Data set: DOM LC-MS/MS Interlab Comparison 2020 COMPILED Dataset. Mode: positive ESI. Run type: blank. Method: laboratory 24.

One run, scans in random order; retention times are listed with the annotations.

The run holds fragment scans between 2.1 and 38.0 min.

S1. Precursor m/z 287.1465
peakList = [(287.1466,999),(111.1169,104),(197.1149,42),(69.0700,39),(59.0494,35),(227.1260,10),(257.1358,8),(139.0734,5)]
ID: Likely formula C12H24O6 ([M+Na]+, ion C12H24NaO6+). This ion alone may not settle the call. Estimated probability 0.91. Observed at 13.39 min.
Peaks:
- 287.1466 C12H24NaO6+ precursor
- 257.1358 C11H22NaO5+ loss of CH2O
- 227.1260 C10H20NaO4+ loss of C2H4O2
- 197.1149 C9H18NaO3+ loss of C3H6O3
- 139.0734 C6H12NaO2+
- 111.1169 C8H15+
- 69.0700 C5H9+
- 59.0494 C3H7O+

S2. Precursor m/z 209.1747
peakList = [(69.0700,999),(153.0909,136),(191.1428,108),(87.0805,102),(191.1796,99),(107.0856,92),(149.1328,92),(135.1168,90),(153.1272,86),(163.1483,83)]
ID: Composition C10H25O4+; not identified further. This ion alone may not settle the call. Estimated probability 0.94. Observed at 6.86 min.
Peaks:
- 107.0856 C8H11+
- 87.0805 C5H11O+
- 69.0700 C5H9+

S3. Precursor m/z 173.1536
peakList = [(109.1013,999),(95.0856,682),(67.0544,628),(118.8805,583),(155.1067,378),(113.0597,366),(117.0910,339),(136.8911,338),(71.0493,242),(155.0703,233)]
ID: Likely formula C10H20O2 ([M+H]+, ion C10H21O2+). Estimated probability 0.91. Observed at 6.35 min.
Peaks:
- 117.0910 C6H13O2+ loss of C4H8
- 109.1013 C8H13+ loss of C2H8O2
- 95.0856 C7H11+ loss of C3H10O2
- 71.0493 C4H7O+
- 67.0544 C5H7+

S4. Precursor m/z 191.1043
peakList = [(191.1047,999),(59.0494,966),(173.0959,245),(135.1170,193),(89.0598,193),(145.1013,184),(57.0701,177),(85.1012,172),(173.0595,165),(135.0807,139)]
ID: Composition C10H16NaO2+; not identified further. Estimated probability 0.93. Observed at 2.18 min.
Peaks:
- 191.1047 C10H16NaO2+ precursor
- 135.0807 C9H11O+ loss of CH5NaO
- 85.1012 C6H13+
- 59.0494 C3H7O+
- 57.0701 C4H9+

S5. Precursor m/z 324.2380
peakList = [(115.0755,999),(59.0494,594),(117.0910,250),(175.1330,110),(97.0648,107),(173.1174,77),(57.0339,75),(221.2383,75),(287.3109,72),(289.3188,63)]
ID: Likely formula C15H30O6 ([M+NH4]+, ion C15H34NO6+). Estimated probability 0.98. Observed at 13.58 min.
Peaks:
- 175.1330 C9H19O3+
- 173.1174 C9H17O3+
- 117.0910 C6H13O2+
- 115.0755 C6H11O2+
- 97.0648 C6H9O+
- 59.0494 C3H7O+
- 57.0339 C3H5O+

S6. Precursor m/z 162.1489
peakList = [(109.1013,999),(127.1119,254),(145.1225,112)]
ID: Likely formula C8H16O2 ([M+NH4]+, ion C8H20NO2+). Estimated probability 0.96. Observed at 11.84 min.
Peaks:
- 145.1225 C8H17O2+ loss of NH3
- 127.1119 C8H15O+ loss of H2O + NH3
- 109.1013 C8H13+ loss of 2 H2O + NH3

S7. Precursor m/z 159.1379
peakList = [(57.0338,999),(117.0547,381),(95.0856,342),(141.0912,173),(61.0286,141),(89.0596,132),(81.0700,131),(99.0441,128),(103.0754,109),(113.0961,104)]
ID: Likely formula C9H18O2 ([M+H]+, ion C9H19O2+). Estimated probability 0.96. Observed at 12.69 min.
Peaks:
- 113.0961 C7H13O+ loss of C2H6O
- 103.0754 C5H11O2+ loss of C4H8
- 95.0856 C7H11+ loss of C2H8O2
- 81.0700 C6H9+ loss of C3H10O2
- 61.0286 C2H5O2+ loss of C7H14
- 57.0338 C3H5O+
Chance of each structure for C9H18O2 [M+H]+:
- 7-methyloctanoic acid, CC(C)CCCCCC(=O)O (0.03)
- Perlargonic acid, CCCCCCCCC(=O)O (0.03)
- 6-methyloctanoic acid, CCC(C)CCCCC(=O)O (0.03)
- 4-Methyl-octanoic Acid, CCCCC(C)CCC(=O)O (0.03)
- none of these (0.88)

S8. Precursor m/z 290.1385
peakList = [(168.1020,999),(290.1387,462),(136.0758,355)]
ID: Level 2: Norcocaine | C16H19NO4 | [M+H]+ | C1CC2CC(OC(=O)c3ccccc3)C(C(=O)OC)C1N2. Observed at 11.37 min.
Peaks:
- 290.1387 C16H20NO4+ precursor
- 168.1020 C9H14NO2+
- 136.0758 C8H10NO+

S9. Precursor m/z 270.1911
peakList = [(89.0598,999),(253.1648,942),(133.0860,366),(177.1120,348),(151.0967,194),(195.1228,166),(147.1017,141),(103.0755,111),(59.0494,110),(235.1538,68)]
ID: Likely formula C11H24O6 ([M+NH4]+, ion C11H28NO6+). Estimated probability 0.98. Observed at 8.11 min.
Peaks:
- 253.1648 C11H25O6+ loss of NH3
- 235.1538 C11H23O5+ loss of H2O + NH3
- 195.1228 C8H19O5+ loss of C3H9NO
- 177.1120 C8H17O4+ loss of C3H11NO2
- 151.0967 C6H15O4+
- 147.1017 C7H15O3+
- 133.0860 C6H13O3+
- 103.0755 C5H11O2+
- 89.0598 C4H9O2+
- 59.0494 C3H7O+
Chance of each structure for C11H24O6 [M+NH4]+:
- CC(CO)OCCOCCOCCOCCO (in silico) (0.10)
- CC(O)COCCOCCOCCOCCO (0.10)
- 2,5,8,11,14-Pentaoxahexadecan-16-ol, COCCOCCOCCOCCOCCO (0.07)
- none of these (0.73)

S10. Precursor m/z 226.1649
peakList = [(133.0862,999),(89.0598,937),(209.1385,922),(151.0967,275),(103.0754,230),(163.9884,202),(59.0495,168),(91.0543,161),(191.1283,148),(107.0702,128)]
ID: Likely formula C9H20O5 ([M+NH4]+, ion C9H24NO5+). Estimated probability 0.97. Observed at 7.54 min.
Peaks:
- 209.1385 C9H21O5+ loss of NH3
- 191.1283 C9H19O4+ loss of H2O + NH3
- 151.0967 C6H15O4+ loss of C3H9NO
- 133.0862 C6H13O3+ loss of C3H11NO2
- 107.0702 C4H11O3+
- 103.0754 C5H11O2+
- 91.0543 C7H7+
- 89.0598 C4H9O2+
- 59.0495 C3H7O+
Chance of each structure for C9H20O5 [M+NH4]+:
- COCCOCCOCCOCCO (0.45)
- 3-[2-[2-(2-hydroxyethoxy)ethoxy]ethoxy]propan-1-ol, OCCCOCCOCCOCCO (in silico) (0.05)
- 1-[2-[2-(2-hydroxyethoxy)ethoxy]ethoxy]propan-2-ol, CC(O)COCCOCCOCCO (in silico) (0.03)
- none of these (0.47)

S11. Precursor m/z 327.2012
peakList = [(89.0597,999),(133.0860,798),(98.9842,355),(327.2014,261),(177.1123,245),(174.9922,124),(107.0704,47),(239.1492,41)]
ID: [M+H]+ of C14H30O8: heptaethylene glycol, OCCOCCOCCOCCOCCOCCOCCO. Likely class: Organooxygen compounds. Estimated probability 0.96. Observed at 8.56 min.
Peaks:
- 327.2014 C14H31O8+ precursor
- 239.1492 C10H23O6+ loss of C4H8O2
- 177.1123 C8H17O4+
- 133.0860 C6H13O3+
- 107.0704 C4H11O3+
- 89.0597 C4H9O2+
Chance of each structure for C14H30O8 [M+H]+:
- heptaethylene glycol, OCCOCCOCCOCCOCCOCCOCCO (0.96)
- none of these (0.04)

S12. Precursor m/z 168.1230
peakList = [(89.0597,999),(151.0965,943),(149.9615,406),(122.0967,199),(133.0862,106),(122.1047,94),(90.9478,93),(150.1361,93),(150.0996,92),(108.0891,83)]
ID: Likely formula C6H14O4 ([M+NH4]+, ion C6H18NO4+). Estimated probability 0.98. Observed at 6.80 min.
Peaks:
- 151.0965 C6H15O4+ loss of NH3
- 133.0862 C6H13O3+ loss of H2O + NH3
- 89.0597 C4H9O2+ loss of C2H9NO2
Chance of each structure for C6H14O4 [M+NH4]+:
- Triethylene glycol, OCCOCCOCCO (0.47)
- none of these (0.53)

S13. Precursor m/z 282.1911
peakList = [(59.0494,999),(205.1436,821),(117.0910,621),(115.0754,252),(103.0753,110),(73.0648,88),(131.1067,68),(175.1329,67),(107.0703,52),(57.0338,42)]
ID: Likely formula C12H24O6 ([M+NH4]+, ion C12H28NO6+). Estimated probability 0.97. Observed at 13.39 min.
Peaks:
- 205.1436 C10H21O4+ loss of C2H7NO2
- 175.1329 C9H19O3+
- 131.1067 C7H15O2+
- 117.0910 C6H13O2+
- 115.0754 C6H11O2+
- 107.0703 C4H11O3+
- 103.0753 C5H11O2+
- 73.0648 C4H9O+
- 59.0494 C3H7O+
- 57.0338 C3H5O+

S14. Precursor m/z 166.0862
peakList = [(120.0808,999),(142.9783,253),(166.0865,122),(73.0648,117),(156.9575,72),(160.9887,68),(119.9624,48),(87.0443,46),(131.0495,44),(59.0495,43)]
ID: Likely formula C9H11NO2 ([M+H]+, ion C9H12NO2+). Estimated probability 0.94. Observed at 6.91 min.
Peaks:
- 166.0865 C9H12NO2+ precursor
- 131.0495 C9H7O+ loss of H2O + NH3
- 120.0808 C8H10N+ loss of CH2O2
- 87.0443 C4H7O2+ loss of C5H5N
- 73.0648 C4H9O+ loss of C5H3NO
- 59.0495 C3H7O+
Chance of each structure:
- Cinnamic acid, O=C(O)C=Cc1ccccc1 as [M+NH4]+ (0.18)
- Phenylalanine, NC(Cc1ccccc1)C(=O)O as [M+H]+ (0.09)
- none of these (0.73)

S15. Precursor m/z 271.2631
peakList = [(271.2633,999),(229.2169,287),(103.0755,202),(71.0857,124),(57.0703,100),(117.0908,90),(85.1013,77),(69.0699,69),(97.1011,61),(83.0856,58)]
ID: Likely formula C17H34O2 ([M+H]+, ion C17H35O2+). Estimated probability 0.95. Observed at 6.61 min.
Peaks:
- 271.2633 C17H35O2+ precursor
- 229.2169 C14H29O2+ loss of C3H6
- 117.0908 C6H13O2+
- 103.0755 C5H11O2+
- 97.1011 C7H13+
- 85.1013 C6H13+
- 83.0856 C6H11+
- 71.0857 C5H11+
- 69.0699 C5H9+
- 57.0703 C4H9+
Chance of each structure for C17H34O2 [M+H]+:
- Isopropyl myristate, CCCCCCCCCCCCCC(=O)OC(C)C (0.19)
- Propyl tetradecanoate, CCCCCCCCCCCCCC(=O)OCCC (0.06)
- none of these (0.75)

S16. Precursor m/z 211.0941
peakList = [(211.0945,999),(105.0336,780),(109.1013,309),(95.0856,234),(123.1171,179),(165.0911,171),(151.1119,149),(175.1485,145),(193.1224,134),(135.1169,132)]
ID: Likely formula C9H16O4 ([M+Na]+, ion C9H16NaO4+). Likely class: Fatty Acyls. This ion alone may not settle the call. Estimated probability 0.91. Observed at 13.13 min.
Peaks:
- 211.0945 C9H16NaO4+ precursor
- 109.1013 C8H13+
- 105.0336 C7H5O+
- 95.0856 C7H11+

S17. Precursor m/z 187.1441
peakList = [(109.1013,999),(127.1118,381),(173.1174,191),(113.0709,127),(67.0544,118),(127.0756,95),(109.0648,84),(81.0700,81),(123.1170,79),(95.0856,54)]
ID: Likely formula C9H18N2O2 ([M+H]+, ion C9H19N2O2+). Estimated probability 0.91. Observed at 11.96 min.
Peaks:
- 127.1118 C8H15O+ loss of CH4N2O
- 127.0756 C7H11O2+ loss of C2H8N2
- 113.0709 C5H9N2O+ loss of C4H10O
- 109.1013 C8H13+ loss of CH6N2O2
- 109.0648 C7H9O+ loss of C2H10N2O
- 95.0856 C7H11+ loss of C2H8N2O2
- 81.0700 C6H9+
- 67.0544 C5H7+
Chance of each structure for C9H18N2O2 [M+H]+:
- (2,2,5,5-tetramethyloxolan-3-yl)urea, CC1(C)CC(NC(N)=O)C(C)(C)O1 (0.21)
- 4-hydroxy-5,5-dimethyl-6-propan-2-yl-1,3-diazinan-2-one, CC(C)C1NC(=O)NC(O)C1(C)C (0.08)
- none of these (0.71)

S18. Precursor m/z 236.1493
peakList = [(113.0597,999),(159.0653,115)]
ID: Composition C10H22NO5+; not identified further. Estimated probability 1.00. Observed at 12.17 min.
Peaks:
- 159.0653 C7H11O4+ loss of C3H11NO
- 113.0597 C6H9O2+

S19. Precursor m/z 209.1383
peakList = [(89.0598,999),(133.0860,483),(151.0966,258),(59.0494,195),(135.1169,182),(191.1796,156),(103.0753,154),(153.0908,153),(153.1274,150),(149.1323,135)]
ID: Likely formula C9H20O5 ([M+H]+, ion C9H21O5+). Estimated probability 0.98. Observed at 7.46 min.
Peaks:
- 151.0966 C6H15O4+ loss of C3H6O
- 133.0860 C6H13O3+ loss of C3H8O2
- 103.0753 C5H11O2+
- 89.0598 C4H9O2+
- 59.0494 C3H7O+

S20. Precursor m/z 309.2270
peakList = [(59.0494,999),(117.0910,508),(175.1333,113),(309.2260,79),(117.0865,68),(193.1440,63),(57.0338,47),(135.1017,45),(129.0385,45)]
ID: Likely formula C15H32O6 ([M+H]+, ion C15H33O6+). Estimated probability 1.00. Observed at 13.31 min.
Peaks:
- 309.2260 C15H33O6+ precursor
- 193.1440 C9H21O4+
- 175.1333 C9H19O3+
- 135.1017 C6H15O3+
- 117.0910 C6H13O2+
- 59.0494 C3H7O+
- 57.0338 C3H5O+
Chance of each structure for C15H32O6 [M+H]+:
- PPG (5), CC(O)COC(C)COC(C)COC(C)COC(C)CO (0.30)
- CC(O)COCC(C)OC(C)COCC(C)OC(C)CO (0.06)
- OCCCOCCCOCCCOCCCOCCCO (0.04)
- none of these (0.60)

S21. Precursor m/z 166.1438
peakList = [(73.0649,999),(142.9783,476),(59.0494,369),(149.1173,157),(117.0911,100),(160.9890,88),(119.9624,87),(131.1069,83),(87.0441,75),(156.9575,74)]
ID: Likely formula C7H16O3 ([M+NH4]+, ion C7H20NO3+). Likely class: Organooxygen compounds. Estimated probability 0.98. Observed at 8.62 min.
Peaks:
- 149.1173 C7H17O3+ loss of NH3
- 131.1069 C7H15O2+ loss of H2O + NH3
- 117.0911 C6H13O2+ loss of CH7NO
- 87.0441 C4H7O2+ loss of C3H13NO
- 73.0649 C4H9O+ loss of C3H11NO2
- 59.0494 C3H7O+

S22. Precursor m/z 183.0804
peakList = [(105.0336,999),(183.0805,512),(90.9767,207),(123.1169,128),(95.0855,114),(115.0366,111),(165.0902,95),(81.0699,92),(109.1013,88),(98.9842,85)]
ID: Likely formula C13H10O ([M+H]+, ion C13H11O+). Estimated probability 0.91. Observed at 2.64 min.
Peaks:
- 183.0805 C13H11O+ precursor
- 105.0336 C7H5O+ loss of C6H6
Chance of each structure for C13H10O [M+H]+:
- Benzophenone, O=C(c1ccccc1)c1ccccc1 (0.27)
- 1-phenylhepta-3,5-diyn-1-one, CC#CC#CCC(=O)c1ccccc1 (0.04)
- none of these (0.69)

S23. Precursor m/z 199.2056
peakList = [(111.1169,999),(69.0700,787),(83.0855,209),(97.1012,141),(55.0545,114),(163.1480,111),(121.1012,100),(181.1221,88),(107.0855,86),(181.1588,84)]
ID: Likely formula C13H26O ([M+H]+, ion C13H27O+). Estimated probability 0.96. Observed at 6.37 min.
Peaks:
- 111.1169 C8H15+ loss of C5H12O
- 97.1012 C7H13+
- 83.0855 C6H11+
- 69.0700 C5H9+
- 55.0545 C4H7+

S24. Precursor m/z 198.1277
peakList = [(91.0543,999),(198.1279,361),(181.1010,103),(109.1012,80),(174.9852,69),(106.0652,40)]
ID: Composition C14H16N+; not identified further. Estimated probability 1.00. Observed at 10.13 min.
Peaks:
- 198.1279 C14H16N+ precursor
- 181.1010 C14H13+ loss of NH3
- 109.1012 C8H13+ loss of C6H3N
- 106.0652 C7H8N+ loss of C7H8
- 91.0543 C7H7+

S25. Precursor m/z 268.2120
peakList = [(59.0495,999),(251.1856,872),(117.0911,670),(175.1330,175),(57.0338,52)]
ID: Likely formula C12H26O5 ([M+NH4]+, ion C12H30NO5+). Estimated probability 0.98. Observed at 12.24 min.
Peaks:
- 251.1856 C12H27O5+ loss of NH3
- 175.1330 C9H19O3+ loss of C3H11NO2
- 117.0911 C6H13O2+
- 59.0495 C3H7O+
- 57.0338 C3H5O+
Chance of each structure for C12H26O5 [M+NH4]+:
- 3-[3-[3-(3-hydroxypropoxy)propoxy]propoxy]propan-1-ol, OCCCOCCCOCCCOCCCO (0.48)
- Tetrapropylene glycol, CC(O)COC(C)COC(C)COC(C)CO (0.23)
- none of these (0.29)

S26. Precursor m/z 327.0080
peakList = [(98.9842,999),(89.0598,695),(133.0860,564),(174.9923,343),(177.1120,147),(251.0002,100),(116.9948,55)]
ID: Composition C9H19Cl3O4P+; not identified further. Estimated probability 0.98. Observed at 8.60 min.
Chance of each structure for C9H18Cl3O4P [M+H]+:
- Tris(1-chloro-2-propyl)phosphate, CC(CCl)OP(=O)(OC(C)CCl)OC(C)CCl (0.28)
- bis(1-chloropropan-2-yl) 2-chloropropyl phosphate, CC(Cl)COP(=O)(OC(C)CCl)OC(C)CCl (0.05)
- Tris(2-chloropropyl) phosphate, CC(Cl)COP(=O)(OCC(C)Cl)OCC(C)Cl (0.04)
- none of these (0.63)

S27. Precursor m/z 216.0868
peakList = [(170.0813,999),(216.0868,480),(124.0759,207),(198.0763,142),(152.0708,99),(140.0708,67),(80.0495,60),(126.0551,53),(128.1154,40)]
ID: Likely formula C9H13NO5 ([M+H]+, ion C9H14NO5+). Likely class: Carboxylic acids and derivatives. Estimated probability 0.95. Observed at 6.21 min.
Peaks:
- 216.0868 C9H14NO5+ precursor
- 198.0763 C9H12NO4+ loss of H2O
- 170.0813 C8H12NO3+ loss of CH2O2
- 152.0708 C8H10NO2+ loss of CH2O2 + H2O
- 140.0708 C7H10NO2+ loss of C2H4O3
- 126.0551 C6H8NO2+ loss of C3H6O3
- 124.0759 C7H10NO+ loss of C2H4O4
- 80.0495 C5H6N+

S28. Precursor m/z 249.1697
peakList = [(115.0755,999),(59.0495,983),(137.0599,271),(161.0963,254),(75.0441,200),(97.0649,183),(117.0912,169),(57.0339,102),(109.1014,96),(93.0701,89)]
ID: Likely formula C12H24O5 ([M+H]+, ion C12H25O5+). Estimated probability 0.98. Observed at 11.90 min.
Peaks:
- 161.0963 C11H13O+ loss of CH12O4
- 117.0912 C6H13O2+
- 115.0755 C6H11O2+
- 109.1014 C8H13+
- 97.0649 C6H9O+
- 93.0701 C7H9+
- 75.0441 C3H7O2+
- 59.0495 C3H7O+
- 57.0339 C3H5O+
Chance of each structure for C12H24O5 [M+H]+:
- 2-[2-[2-(oxiran-2-ylmethoxy)propoxy]propoxy]propan-1-ol, CC(CO)OCC(C)OCC(C)OCC1CO1 (0.08)
- CC(O)COC(C)COC(C)COCC1CO1 (0.07)
- none of these (0.85)
